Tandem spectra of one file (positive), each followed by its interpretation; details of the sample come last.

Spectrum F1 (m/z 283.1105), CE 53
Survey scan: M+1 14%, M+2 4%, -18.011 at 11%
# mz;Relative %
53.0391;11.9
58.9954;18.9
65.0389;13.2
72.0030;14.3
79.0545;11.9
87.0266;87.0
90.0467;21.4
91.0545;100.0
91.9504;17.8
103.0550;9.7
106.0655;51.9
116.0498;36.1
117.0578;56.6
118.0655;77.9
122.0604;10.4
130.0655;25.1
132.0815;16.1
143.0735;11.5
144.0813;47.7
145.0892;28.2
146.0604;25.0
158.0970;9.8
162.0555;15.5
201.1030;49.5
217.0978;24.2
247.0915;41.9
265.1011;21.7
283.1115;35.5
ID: Ion formula probably C13H19N2O3S+. Eluted at 7.9 min.
Peak assignments: 53.0391 = C4H5+; 58.9954 = C2H3S+; 65.0389 = C5H5+; 79.0545 = C6H7+; 87.0266 = C4H7S+; 90.0467 = C7H6+•; 91.0545 = C7H7+; 103.0550 = C8H7+; 106.0655 = C7H8N+; 116.0498 = C8H6N+; 117.0578 = C8H7N+•; 118.0655 = C8H8N+; 122.0604 = C7H8NO+; 130.0655 = C9H8N+; 132.0815 = C9H10N+; 143.0735 = C10H9N+•; 144.0813 = C10H10N+; 145.0892 = C10H11N+•; 146.0604 = C9H8NO+; 158.0970 = C11H12N+; 162.0555 = C9H8NO2+; 201.1030 = C12H13N2O+; 217.0978 = C12H13N2O2+; 247.0915 = C13H15N2OS+; 265.1011 = C13H17N2O2S+; 283.1115 = precursor

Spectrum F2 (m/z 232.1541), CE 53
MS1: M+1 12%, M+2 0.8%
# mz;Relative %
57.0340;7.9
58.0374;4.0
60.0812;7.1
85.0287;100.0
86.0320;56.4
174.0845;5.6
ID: Lipid CAR 4:0 (C11H21NO4, [M+H]+), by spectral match. Eluted at 7.4 min.
Peak assignments: 57.0340 = C3H5O+; 60.0812 = C3H10N+; 85.0287 = C4H5O2+

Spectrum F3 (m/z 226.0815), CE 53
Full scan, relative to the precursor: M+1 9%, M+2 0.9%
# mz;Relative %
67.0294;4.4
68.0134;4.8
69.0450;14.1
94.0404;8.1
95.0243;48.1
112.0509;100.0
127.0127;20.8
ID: Composition C9H12N3O4+; not identified further. Eluted at 7.8 min.
Structure candidates for C9H11N3O4 [M+H]+, most likely first: 3'-deoxy-3',4'-didehydro-cytidine, Nc1ccn(C2OC(CO)=CC2O)c(=O)n1 (0.16); Ancitabine, N=c1ccn2c(n1)OC1C(O)C(CO)OC12 (0.15); Nc1ccn(C2CC(O)C(C=O)O2)c(=O)n1 (0.11); none of these (0.58)
Peak assignments: 67.0294 = C3H3N2+; 68.0134 = C3H2NO+; 69.0450 = C3H5N2+; 94.0404 = C4H4N3+; 95.0243 = C4H3N2O+; 112.0509 = C4H6N3O+

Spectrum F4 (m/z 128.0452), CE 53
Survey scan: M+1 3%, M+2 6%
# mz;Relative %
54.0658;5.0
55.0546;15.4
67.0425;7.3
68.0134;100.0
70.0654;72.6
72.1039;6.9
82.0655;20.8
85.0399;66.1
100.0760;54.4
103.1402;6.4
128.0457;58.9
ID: C4H6N3O2+; most likely C4H5N3O2 as [M+H]+. No structure assigned. Eluted at 7.7 min.
Structure candidates for C4H5N3O2 [M+H]+, most likely first: 6-amino-1H-pyrimidine-2,4-dione, Nc1cc(=O)[nH]c(=O)[nH]1 (0.45); 1,5-dihydro-1,3,5-triazepine-2,4-dione, O=C1NC=CNC(=O)N1 (0.12); 1,2-dihydro-1,2,4-triazepine-3,5-dione, O=C1C=CNNC(=O)N1 (0.08); 6-methylidene-1,3,5-triazinane-2,4-dione, C=C1NC(=O)NC(=O)N1 (0.06); none of these (0.29)
Peak assignments: 68.0134 = C3H2NO+; 85.0399 = C3H5N2O+; 128.0457 = precursor

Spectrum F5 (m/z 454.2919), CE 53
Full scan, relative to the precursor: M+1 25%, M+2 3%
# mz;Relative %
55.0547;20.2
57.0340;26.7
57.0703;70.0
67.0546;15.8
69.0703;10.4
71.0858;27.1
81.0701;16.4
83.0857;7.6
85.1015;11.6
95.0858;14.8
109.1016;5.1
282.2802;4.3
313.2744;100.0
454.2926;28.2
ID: Lipid: LPE 16:0 (C21H44NO7P, [M+H]+). Branching and the place of the chain on the backbone are not determined. Eluted at 7.9 min.
Peak assignments: 55.0547 = C4H7+; 57.0340 = C3H5O+; 57.0703 = C4H9+; 67.0546 = C5H7+; 69.0703 = C5H9+; 71.0858 = C5H11+; 81.0701 = C6H9+; 83.0857 = C6H11+; 85.1015 = C6H13+; 95.0858 = C7H11+; 109.1016 = C8H13+; 282.2802 = C18H36NO+; 313.2744 = C19H37O3+; 454.2926 = precursor

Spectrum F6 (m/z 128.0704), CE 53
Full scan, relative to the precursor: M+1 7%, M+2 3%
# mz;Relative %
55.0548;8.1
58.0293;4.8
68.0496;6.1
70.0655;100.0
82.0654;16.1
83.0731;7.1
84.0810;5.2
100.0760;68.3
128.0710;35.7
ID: Composition C6H10NO2+; not identified further. May be an in-source fragment. Eluted at 7.7 min.
Peak assignments: 55.0548 = C4H7+; 58.0293 = C2H4NO+; 68.0496 = C4H6N+; 70.0655 = C4H8N+; 82.0654 = C5H8N+; 84.0810 = C5H10N+; 100.0760 = C5H10NO+; 128.0710 = precursor

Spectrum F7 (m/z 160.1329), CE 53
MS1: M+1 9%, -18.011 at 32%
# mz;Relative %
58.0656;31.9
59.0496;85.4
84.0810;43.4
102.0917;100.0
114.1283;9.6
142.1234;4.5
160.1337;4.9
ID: Composition C8H18NO2+; not identified further. Eluted at 7.7 min.
Peak assignments: 58.0656 = C3H8N+; 59.0496 = C3H7O+; 84.0810 = C5H10N+; 102.0917 = C5H12NO+; 114.1283 = C7H16N+; 142.1234 = C8H16NO+; 160.1337 = precursor

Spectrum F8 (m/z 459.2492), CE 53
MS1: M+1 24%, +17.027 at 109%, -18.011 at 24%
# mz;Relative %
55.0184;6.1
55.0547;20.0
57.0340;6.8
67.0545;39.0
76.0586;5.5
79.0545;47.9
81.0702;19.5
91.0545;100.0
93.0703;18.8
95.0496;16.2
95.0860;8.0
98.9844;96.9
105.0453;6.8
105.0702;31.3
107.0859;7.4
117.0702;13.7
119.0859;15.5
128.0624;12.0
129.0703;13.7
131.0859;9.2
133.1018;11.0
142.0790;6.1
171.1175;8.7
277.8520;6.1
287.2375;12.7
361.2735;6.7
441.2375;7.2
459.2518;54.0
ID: Ion C23H40O7P+; neutral C23H39O7P, RDBE 5; structure open. Eluted at 7.5 min.
Peak assignments: 55.0184 = C3H3O+; 55.0547 = C4H7+; 57.0340 = C3H5O+; 67.0545 = C5H7+; 79.0545 = C6H7+; 81.0702 = C6H9+; 91.0545 = C7H7+; 93.0703 = C7H9+; 95.0496 = C6H7O+; 95.0860 = C7H11+; 98.9844 = H4O4P+; 105.0702 = C8H9+; 107.0859 = C8H11+; 117.0702 = C9H9+; 119.0859 = C9H11+; 128.0624 = C10H8+•; 129.0703 = C10H9+; 131.0859 = C10H11+; 133.1018 = C10H13+; 171.1175 = C13H15+; 287.2375 = C20H31O+; 361.2735 = C23H37O3+; 459.2518 = precursor

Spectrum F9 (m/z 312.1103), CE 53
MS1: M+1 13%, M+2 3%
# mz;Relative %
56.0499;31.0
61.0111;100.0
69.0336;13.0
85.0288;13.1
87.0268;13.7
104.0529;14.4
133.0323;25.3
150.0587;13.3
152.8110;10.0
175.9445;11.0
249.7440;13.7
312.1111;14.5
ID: C11H22NO7S+; most likely C11H21NO7S as [M+H]+. No structure assigned. Eluted at 7.6 min.
Peak assignments: 56.0499 = C3H6N+; 61.0111 = C2H5S+; 69.0336 = C4H5O+; 85.0288 = C4H5O2+; 87.0268 = C4H7S+; 104.0529 = C4H10NS+; 133.0323 = C5H9O2S+; 150.0587 = C5H12NO2S+; 312.1111 = precursor

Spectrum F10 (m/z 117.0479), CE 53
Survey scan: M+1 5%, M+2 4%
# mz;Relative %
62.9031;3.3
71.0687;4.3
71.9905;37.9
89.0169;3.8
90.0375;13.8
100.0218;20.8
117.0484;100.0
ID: C4H9N2S+; most likely C4H8N2S as [M+H]+. No structure assigned. Eluted at 7.8 min.
Structure candidates for C4H8N2S [M+H]+, most likely first: Allylthiourea, C=CCNC(N)=S (0.18); 2,3-dihydrothiophene-3,5-diamine, NC1=CC(N)CS1 (0.05); 1,3-diazinane-2-thione, S=C1NCCCN1 (0.03); none of these (0.74)
Peak assignments: 71.9905 = C2H2NS+; 89.0169 = C2H5N2S+; 90.0375 = C3H8NS+; 100.0218 = C4H6NS+; 117.0484 = precursor

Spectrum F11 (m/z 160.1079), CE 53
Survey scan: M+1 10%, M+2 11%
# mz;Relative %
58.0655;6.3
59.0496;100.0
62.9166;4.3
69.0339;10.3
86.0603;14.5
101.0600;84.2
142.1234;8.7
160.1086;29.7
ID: C6H14N3O2+; most likely C6H13N3O2 as [M+H]+. No structure assigned. Class: Carboxylic acids and derivatives. Eluted at 7.4 min.
Structure candidates for C6H13N3O2 [M+H]+, most likely first: Guanidinobutyric acid methyl ester, COC(=O)CCCNC(=N)N (0.49); none of these (0.51)
Peak assignments: 58.0655 = C3H8N+; 59.0496 = C3H7O+; 69.0339 = C4H5O+; 86.0603 = C4H8NO+; 101.0600 = C5H9O2+; 160.1086 = precursor

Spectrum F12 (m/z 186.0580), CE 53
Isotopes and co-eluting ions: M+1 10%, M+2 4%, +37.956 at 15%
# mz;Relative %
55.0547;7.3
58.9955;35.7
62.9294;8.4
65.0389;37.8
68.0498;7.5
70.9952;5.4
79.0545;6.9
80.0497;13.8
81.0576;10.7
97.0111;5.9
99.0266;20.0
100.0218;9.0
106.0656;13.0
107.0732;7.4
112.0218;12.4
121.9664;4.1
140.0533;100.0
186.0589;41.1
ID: C8H12NO2S+; most likely C8H11NO2S as [M+H]+. No structure assigned. Class: Azoles. Eluted at 7.8 min.
Peak assignments: 55.0547 = C4H7+; 58.9955 = C2H3S+; 65.0389 = C5H5+; 68.0498 = C4H6N+; 70.9952 = C3H3S+; 79.0545 = C6H7+; 80.0497 = C5H6N+; 97.0111 = C5H5S+; 99.0266 = C5H7S+; 100.0218 = C4H6NS+; 106.0656 = C7H8N+; 112.0218 = C5H6NS+; 140.0533 = C7H10NS+; 186.0589 = precursor

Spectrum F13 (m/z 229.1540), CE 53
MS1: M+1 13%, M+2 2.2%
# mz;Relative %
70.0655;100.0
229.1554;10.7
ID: Composition C11H21N2O3+; not identified further. Class: Carboxylic acids and derivatives. Eluted at 8.0 min.
Structure candidates for C11H20N2O3 [M+H]+, most likely first: Pro-ile, CCC(C)C(NC(=O)C1CCCN1)C(=O)O (0.12); none of these (0.88)
Peak assignments: 70.0655 = C4H8N+; 229.1554 = precursor

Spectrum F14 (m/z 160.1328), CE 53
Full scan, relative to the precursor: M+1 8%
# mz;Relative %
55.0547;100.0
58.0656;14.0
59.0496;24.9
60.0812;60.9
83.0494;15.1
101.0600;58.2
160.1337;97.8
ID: Composition C8H18NO2+; not identified further. Eluted at 8.1 min.
Peak assignments: 55.0547 = C4H7+; 58.0656 = C3H8N+; 59.0496 = C3H7O+; 60.0812 = C3H10N+; 83.0494 = C5H7O+; 101.0600 = C5H9O2+; 160.1337 = precursor

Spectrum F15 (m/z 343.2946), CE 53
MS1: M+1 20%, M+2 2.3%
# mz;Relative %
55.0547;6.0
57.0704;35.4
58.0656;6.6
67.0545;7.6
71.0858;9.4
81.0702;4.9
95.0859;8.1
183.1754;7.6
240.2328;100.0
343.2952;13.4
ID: Lauramidopropyl betaine, C19H38N2O3, [M+H]+, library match (level 2). SMILES CCCCCCCCCCCC(=O)NCCC[N+](C)(C)CC(=O)[O-] Chain, branch and double-bond positions are not determined. Eluted at 8.0 min.
Peak assignments: 57.0704 = C4H9+; 58.0656 = C3H8N+; 67.0545 = C5H7+; 71.0858 = C5H11+; 81.0702 = C6H9+; 95.0859 = C7H11+; 183.1754 = C12H23O+; 240.2328 = C15H30NO+; 343.2952 = precursor

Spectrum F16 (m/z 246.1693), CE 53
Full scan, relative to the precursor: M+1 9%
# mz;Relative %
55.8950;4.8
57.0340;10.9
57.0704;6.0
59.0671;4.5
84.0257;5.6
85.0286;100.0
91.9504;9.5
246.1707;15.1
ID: Composition C12H24NO4+; not identified further. Eluted at 7.6 min.
Peak assignments: 57.0340 = C3H5O+; 57.0704 = C4H9+; 85.0286 = C4H5O2+; 246.1707 = precursor

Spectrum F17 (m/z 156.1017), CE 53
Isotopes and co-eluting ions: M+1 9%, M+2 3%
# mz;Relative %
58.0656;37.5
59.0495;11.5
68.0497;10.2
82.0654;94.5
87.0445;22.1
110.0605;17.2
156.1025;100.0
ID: Composition C8H14NO2+; not identified further. May be an in-source fragment. Eluted at 7.7 min.
Peak assignments: 58.0656 = C3H8N+; 59.0495 = C3H7O+; 68.0497 = C4H6N+; 82.0654 = C5H8N+; 87.0445 = C4H7O2+; 110.0605 = C6H8NO+; 156.1025 = precursor

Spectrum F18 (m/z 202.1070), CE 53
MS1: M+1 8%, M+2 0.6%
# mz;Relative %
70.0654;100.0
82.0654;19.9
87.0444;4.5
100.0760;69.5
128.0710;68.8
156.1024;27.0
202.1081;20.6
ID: Composition C9H16NO4+; not identified further. Eluted at 7.7 min.
Peak assignments: 70.0654 = C4H8N+; 82.0654 = C5H8N+; 87.0444 = C4H7O2+; 100.0760 = C5H10NO+; 128.0710 = C6H10NO2+; 156.1024 = C8H14NO2+; 202.1081 = precursor

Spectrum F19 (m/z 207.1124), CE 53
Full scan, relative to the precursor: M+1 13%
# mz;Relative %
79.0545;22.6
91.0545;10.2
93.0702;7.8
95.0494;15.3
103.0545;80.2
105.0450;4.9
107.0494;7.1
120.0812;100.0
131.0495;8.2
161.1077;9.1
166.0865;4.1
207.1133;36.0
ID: C11H15N2O2+; most likely C11H14N2O2 as [M+H]+. No structure assigned. Eluted at 8.0 min.
Structure candidates for C11H14N2O2 [M+H]+, most likely first: CC(N)=NC(Cc1ccccc1)C(=O)O (in silico) (0.17); none of these (0.83)
Peak assignments: 79.0545 = C6H7+; 91.0545 = C7H7+; 93.0702 = C7H9+; 95.0494 = C6H7O+; 103.0545 = C8H7+; 105.0450 = C6H5N2+; 107.0494 = C7H7O+; 120.0812 = C8H10N+; 131.0495 = C9H7O+; 161.1077 = C10H13N2+; 166.0865 = C9H12NO2+; 207.1133 = precursor

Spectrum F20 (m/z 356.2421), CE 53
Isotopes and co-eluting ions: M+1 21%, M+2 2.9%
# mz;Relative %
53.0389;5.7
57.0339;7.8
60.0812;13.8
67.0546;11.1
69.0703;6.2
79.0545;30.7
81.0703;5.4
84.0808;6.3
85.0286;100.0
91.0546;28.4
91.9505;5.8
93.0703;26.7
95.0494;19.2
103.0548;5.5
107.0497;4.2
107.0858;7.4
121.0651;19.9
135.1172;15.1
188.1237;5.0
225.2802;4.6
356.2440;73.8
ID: CAR 12:2;O, C19H33NO5, [M+H]+; acylcarnitine by its class-specific fragments. Eluted at 7.6 min.
Peak assignments: 53.0389 = C4H5+; 57.0339 = C3H5O+; 60.0812 = C3H10N+; 67.0546 = C5H7+; 69.0703 = C5H9+; 79.0545 = C6H7+; 81.0703 = C6H9+; 84.0808 = C5H10N+; 85.0286 = C4H5O2+; 91.0546 = C7H7+; 93.0703 = C7H9+; 95.0494 = C6H7O+; 103.0548 = C8H7+; 107.0497 = C7H7O+; 107.0858 = C8H11+; 121.0651 = C8H9O+; 135.1172 = C10H15+; 356.2440 = precursor

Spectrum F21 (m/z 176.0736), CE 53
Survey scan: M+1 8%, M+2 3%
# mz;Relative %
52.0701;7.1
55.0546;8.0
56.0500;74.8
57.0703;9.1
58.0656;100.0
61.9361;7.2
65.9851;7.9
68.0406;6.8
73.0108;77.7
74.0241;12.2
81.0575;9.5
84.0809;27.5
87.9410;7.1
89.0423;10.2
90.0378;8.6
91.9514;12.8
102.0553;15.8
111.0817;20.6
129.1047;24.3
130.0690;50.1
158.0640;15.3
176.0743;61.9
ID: C7H14NO2S+; most likely C7H13NO2S as [M+H]+. No structure assigned. Eluted at 7.8 min.
Structure candidates for C7H13NO2S [M+H]+, most likely first: 2,2-dimethyl-1,3-thiazinane-4-carboxylic acid, CC1(C)NC(C(=O)O)CCS1 (0.40); 2-ethyl-1,3-thiazinane-4-carboxylic acid, CCC1NC(C(=O)O)CCS1 (0.20); none of these (0.40)
Peak assignments: 55.0546 = C4H7+; 56.0500 = C3H6N+; 57.0703 = C4H9+; 58.0656 = C3H8N+; 73.0108 = C3H5S+; 74.0241 = C2H4NO2+; 84.0809 = C5H10N+; 89.0423 = C4H9S+; 90.0378 = C3H8NS+; 102.0553 = C4H8NO2+; 111.0817 = C7H11O+; 130.0690 = C6H12NS+; 158.0640 = C7H12NOS+; 176.0743 = precursor

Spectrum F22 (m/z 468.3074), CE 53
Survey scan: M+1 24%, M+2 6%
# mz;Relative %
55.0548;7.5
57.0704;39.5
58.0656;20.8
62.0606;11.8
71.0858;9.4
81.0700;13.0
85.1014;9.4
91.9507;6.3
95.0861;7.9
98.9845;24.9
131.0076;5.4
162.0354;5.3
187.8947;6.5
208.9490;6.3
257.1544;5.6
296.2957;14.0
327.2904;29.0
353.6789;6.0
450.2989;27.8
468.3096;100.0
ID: lysophosphatidylethanolamine; LPE 17:0; C22H46NO7P; [M+H]+. Eluted at 8.1 min.
Peak assignments: 55.0548 = C4H7+; 57.0704 = C4H9+; 58.0656 = C3H8N+; 62.0606 = C2H8NO+; 71.0858 = C5H11+; 81.0700 = C6H9+; 85.1014 = C6H13+; 95.0861 = C7H11+; 98.9845 = H4O4P+; 257.1544 = C17H21O2+; 296.2957 = C19H38NO+; 327.2904 = C20H39O3+; 450.2989 = C22H45NO6P+; 468.3096 = precursor

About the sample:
Species: Rattus norvegicus
Mass spectrometer: Thermo Q Exactive Orbitrap
Time: 3 weeks treatment
Material: serum
Treatment: vehicle (saline)
Health: control (group housed)
Sample: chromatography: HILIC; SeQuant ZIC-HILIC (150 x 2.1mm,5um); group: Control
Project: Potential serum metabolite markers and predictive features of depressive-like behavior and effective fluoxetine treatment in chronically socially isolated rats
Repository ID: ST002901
